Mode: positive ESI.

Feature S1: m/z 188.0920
(82.0658, 106)(C5H8N+)  (83.0499, 298)(C5H7O+)  (84.0450, 404)(C4H6NO+)  (85.0291, 76)(C4H5O2+)  (86.0606, 105)(C4H8NO+)  (96.0449, 41)(C5H6NO+)  (98.0605, 98)(C5H8NO+)  (100.0762, 46)(C5H10NO+)  (110.0605, 170)(C6H8NO+)  (111.0445, 584)(C6H7O2+)  (112.0762, 21)  (114.0553, 107)(C5H8NO2+)  (126.0553, 309)(C6H8NO2+)  (128.0709, 999)(C6H10NO2+)  (129.0549, 46)(C6H9O3+)  (142.0867, 23)  (146.0813, 140)(C6H12NO3+)  (152.0705, 91)(C8H10NO2+)  (156.0656, 66)(C7H10NO3+)  (170.0813, 321)(C8H12NO3+)  (188.0916, 90)(C8H14NO4+ (precursor))
Call: Composition C8H14NO4+; not identified further. (p = 1.00). tR 45 s.

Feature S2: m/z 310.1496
(81.0338, 73)(C5H5O+)  (84.0449, 77)(C4H6NO+)  (87.0446, 133)(C4H7O2+)  (94.0657, 76)(C6H8N+)  (95.0500, 112)(C6H7O+)  (97.0289, 80)(C5H5O2+)  (98.0607, 76)(C5H8NO+)  (101.0600, 76)(C5H9O2+)  (102.0555, 85)(C4H8NO2+)  (111.0446, 83)(C6H7O2+)  (112.0760, 88)(C6H10NO+)  (116.0711, 394)(C5H10NO2+)  (125.0597, 68)(C7H9O2+)  (127.0389, 81)(C6H7O3+)  (130.0867, 296)(C6H12NO2+)  (135.0803, 80)(C9H11O+)  (159.1175, 72)  (165.0552, 241)(C9H9O3+)  (225.0768, 77)(C11H13O5+)  (247.1338, 88)  (260.1122, 279)  (264.0863, 87)  (264.1251, 87)  (265.1189, 106)  (275.1292, 95)  (278.1237, 999)(C11H20NO7+)  (293.1121, 197)  (293.1426, 129)
Call: Ion C12H24NO8+, likely [M+H]+ of C12H23NO8; structure open. (p = 0.90). tR 45 s.

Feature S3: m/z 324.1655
(85.0291, 111)(C4H5O2+)  (87.0446, 183)(C4H7O2+)  (88.0762, 89)(C4H10NO+)  (94.0659, 68)(C6H8N+)  (95.0496, 68)(C6H7O+)  (97.0286, 71)(C5H5O2+)  (98.0606, 179)(C5H8NO+)  (109.0655, 89)(C7H9O+)  (111.0444, 91)(C6H7O2+)  (116.0710, 244)(C5H10NO2+)  (121.0284, 81)(C7H5O2+)  (125.0602, 87)(C7H9O2+)  (126.0552, 80)(C6H8NO2+)  (127.0394, 90)(C6H7O3+)  (130.0866, 567)(C6H12NO2+)  (137.0600, 73)(C8H9O2+)  (138.0551, 68)(C7H8NO2+)  (144.1021, 93)(C7H14NO2+)  (146.0814, 90)(C6H12NO3+)  (160.0974, 136)(C7H14NO3+)  (165.0549, 60)(C9H9O3+)  (173.0968, 60)(C12H13O+)  (261.1104, 98)  (274.1296, 241)(C12H20NO6+)  (289.1450, 65)  (292.1395, 999)(C12H22NO7+)  (306.0983, 83)  (307.1250, 163)
Call: Ion C13H26NO8+, likely [M+H]+ of C13H25NO8; structure open. (p = 0.91). tR 46 s.

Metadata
Source given for the study: environmental samples
MS platform: Q Exactive
Preparation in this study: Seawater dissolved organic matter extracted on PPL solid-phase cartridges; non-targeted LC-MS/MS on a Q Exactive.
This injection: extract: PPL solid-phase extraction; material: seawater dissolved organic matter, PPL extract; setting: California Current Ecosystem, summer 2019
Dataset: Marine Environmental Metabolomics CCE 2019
